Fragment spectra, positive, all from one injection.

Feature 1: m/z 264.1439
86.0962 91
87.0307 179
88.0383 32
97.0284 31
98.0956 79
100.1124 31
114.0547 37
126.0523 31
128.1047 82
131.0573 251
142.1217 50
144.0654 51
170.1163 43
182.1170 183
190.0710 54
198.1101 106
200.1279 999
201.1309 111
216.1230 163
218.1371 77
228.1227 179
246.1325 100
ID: Likely formula C11H21NO6 ([M+H]+, ion C11H22NO6+). (p = 0.97). Retention 0.9 min.
Chance of each structure for C11H21NO6 [M+H]+: CC(C)CC(NCC(=O)C(O)C(O)CO)C(=O)O: 19%; CC(C)CC(NCC1(O)OCC(O)C1O)C(=O)O (in silico): 16%; other: 65%
Peaks: 86.0962 = C5H12N+; 98.0956 = C6H12N+; 142.1217 = C8H16NO+; 144.0654 = C6H10NO3+; 182.1170 = C10H16NO2+ (loss of CH6O4); 190.0710 = C7H12NO5+ (loss of C4H10O); 200.1279 = C10H18NO3+ (loss of CH2O2 + H2O); 216.1230 = C10H18NO4+ (loss of CH4O2); 218.1371 = C10H20NO4+ (loss of CH2O2); 228.1227 = C11H18NO4+ (loss of 2 H2O); 246.1325 = C11H20NO5+ (loss of H2O)

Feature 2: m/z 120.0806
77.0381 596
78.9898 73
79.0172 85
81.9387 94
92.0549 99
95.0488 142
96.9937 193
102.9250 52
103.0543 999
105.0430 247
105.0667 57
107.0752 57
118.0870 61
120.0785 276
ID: Composition C8H10N+; not identified further. May be an in-source fragment. (p = 1.00). Retention 1.1 min.
Peaks: 77.0381 = C6H5+ (loss of C2H5N); 103.0543 = C8H7+ (loss of NH3)

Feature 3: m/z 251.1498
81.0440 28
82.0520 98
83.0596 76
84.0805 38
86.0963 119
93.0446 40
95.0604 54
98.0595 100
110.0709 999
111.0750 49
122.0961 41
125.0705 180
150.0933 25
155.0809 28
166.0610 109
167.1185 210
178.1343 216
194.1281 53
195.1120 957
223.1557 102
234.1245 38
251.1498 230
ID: Likely formula C12H18N4O2 ([M+H]+, ion C12H19N4O2+). Likely class: Carboxylic acids and derivatives. (p = 0.84). Retention 1.0 min.
Chance of each structure for C12H18N4O2 [M+H]+: Cyclo(histidyl-leucyl), CC(C)CC1NC(=O)C(Cc2cnc[nH]2)NC1=O: 37%; other: 63%
Peaks: 83.0596 = C4H7N2+; 86.0963 = C5H12N+; 95.0604 = C5H7N2+; 98.0595 = C5H8NO+; 110.0709 = C5H8N3+; 122.0961 = C8H12N+; 125.0705 = C6H9N2O+; 166.0610 = C7H8N3O2+ (loss of C5H11N); 167.1185 = C9H15N2O+ (loss of C3H4N2O); 178.1343 = C10H16N3+ (loss of C2H3NO2); 194.1281 = C10H16N3O+ (loss of C2H3NO); 195.1120 = C10H15N2O2+ (loss of C2H4N2); 223.1557 = C11H19N4O+ (loss of CO); 251.1498 = C12H19N4O2+ precursor

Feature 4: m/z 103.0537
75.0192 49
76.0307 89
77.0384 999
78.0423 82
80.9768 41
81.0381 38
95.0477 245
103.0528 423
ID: Composition C8H7+; not identified further. May be an in-source fragment. (p = 0.99). Retention 1.1 min.
Peaks: 77.0384 = C6H5+ (loss of C2H2)

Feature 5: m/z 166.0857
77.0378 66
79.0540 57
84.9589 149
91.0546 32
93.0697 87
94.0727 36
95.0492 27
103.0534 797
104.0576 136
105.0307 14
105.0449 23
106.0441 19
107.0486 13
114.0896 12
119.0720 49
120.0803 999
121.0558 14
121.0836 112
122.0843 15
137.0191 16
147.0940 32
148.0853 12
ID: [M+H]+ of C9H11NO2. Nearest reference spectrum Phenylalanine, NC(Cc1ccccc1)C(=O)O; the fit is partial, so an isomer is as likely. Retention 1.1 min.
Peaks: 79.0540 = C6H7+ (loss of C3H5NO2); 91.0546 = C7H7+ (loss of C2H5NO2); 93.0697 = C7H9+ (loss of C2H3NO2); 95.0492 = C6H7O+ (loss of C3H5NO); 103.0534 = C8H7+ (loss of CH5NO2); 107.0486 = C7H7O+ (loss of C2H5NO); 120.0803 = C8H10N+ (loss of CH2O2)

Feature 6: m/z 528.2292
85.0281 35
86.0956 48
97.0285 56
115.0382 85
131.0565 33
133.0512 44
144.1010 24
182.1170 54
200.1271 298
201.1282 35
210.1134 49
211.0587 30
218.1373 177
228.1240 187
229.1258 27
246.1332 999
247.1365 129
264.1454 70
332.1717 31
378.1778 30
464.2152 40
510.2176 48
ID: Composition C21H38NO14+; not identified further. (p = 0.97). Retention 0.9 min.
Peaks: 86.0956 = C5H12N+; 97.0285 = C5H5O2+; 115.0382 = C5H7O3+; 182.1170 = C10H16NO2+; 200.1271 = C10H18NO3+; 210.1134 = C11H16NO3+; 218.1373 = C10H20NO4+; 228.1240 = C11H18NO4+; 246.1332 = C11H20NO5+; 264.1454 = C11H22NO6+; 510.2176 = C21H36NO13+ (loss of H2O)

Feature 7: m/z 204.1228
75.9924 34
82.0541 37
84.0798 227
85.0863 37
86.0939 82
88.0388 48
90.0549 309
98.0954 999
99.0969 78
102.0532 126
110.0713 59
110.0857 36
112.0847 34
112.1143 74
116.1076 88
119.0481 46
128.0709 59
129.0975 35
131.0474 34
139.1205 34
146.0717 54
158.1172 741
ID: Composition C9H18NO4+; not identified further. Likely class: Carboxylic acids and derivatives. (p = 1.00). Retention 1.1 min.
Peaks: 84.0798 = C5H10N+; 88.0388 = C3H6NO2+; 90.0549 = C3H8NO2+; 98.0954 = C6H12N+; 116.1076 = C6H14NO+ (loss of C3H4O3); 119.0481 = C8H7O+ (loss of CH11NO3); 128.0709 = C6H10NO2+ (loss of C3H8O2); 158.1172 = C8H16NO2+ (loss of CH2O2)

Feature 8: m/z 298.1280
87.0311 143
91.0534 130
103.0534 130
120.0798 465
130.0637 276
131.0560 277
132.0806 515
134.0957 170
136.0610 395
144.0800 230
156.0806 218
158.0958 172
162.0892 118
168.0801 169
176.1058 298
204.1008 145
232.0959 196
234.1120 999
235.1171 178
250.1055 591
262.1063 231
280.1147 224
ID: Likely formula C14H19NO6 ([M+H]+, ion C14H20NO6+). Likely class: Carboxylic acids and derivatives. (p = 0.93). Retention 1.3 min.
Chance of each structure for C14H19NO6 [M+H]+: O=C(O)C(Cc1ccccc1)NCC(=O)C(O)C(O)CO: 22%; O=C(O)C(Cc1ccccc1)NCC1(O)OCC(O)C1O: 10%; O=CC(NC(Cc1ccccc1)C(=O)O)C(O)C(O)CO (in silico): 3%; other: 65%
Peaks: 91.0534 = C7H7+; 103.0534 = C8H7+; 120.0798 = C8H10N+; 132.0806 = C9H10N+; 134.0957 = C9H12N+; 136.0610 = C4H10NO4+; 144.0800 = C10H10N+; 156.0806 = C11H10N+; 158.0958 = C11H12N+; 168.0801 = C12H10N+; 176.1058 = C11H14NO+; 204.1008 = C12H14NO2+ (loss of C2H6O4); 232.0959 = C13H14NO3+ (loss of CH6O3); 234.1120 = C13H16NO3+ (loss of CH2O2 + H2O); 262.1063 = C14H16NO4+ (loss of 2 H2O)

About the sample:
Sample origin: Cutibacterium acnes
MS platform: maXis
Sample: medium: fecal culture medium with bile salts; time: 72 h anaerobic incubation; method: polar C18 reverse phase, positive ESI, maXis Q-ToF; material: bacterial culture; extract: methanol; strain: Propionibacterium acnes HL043PA1
Project: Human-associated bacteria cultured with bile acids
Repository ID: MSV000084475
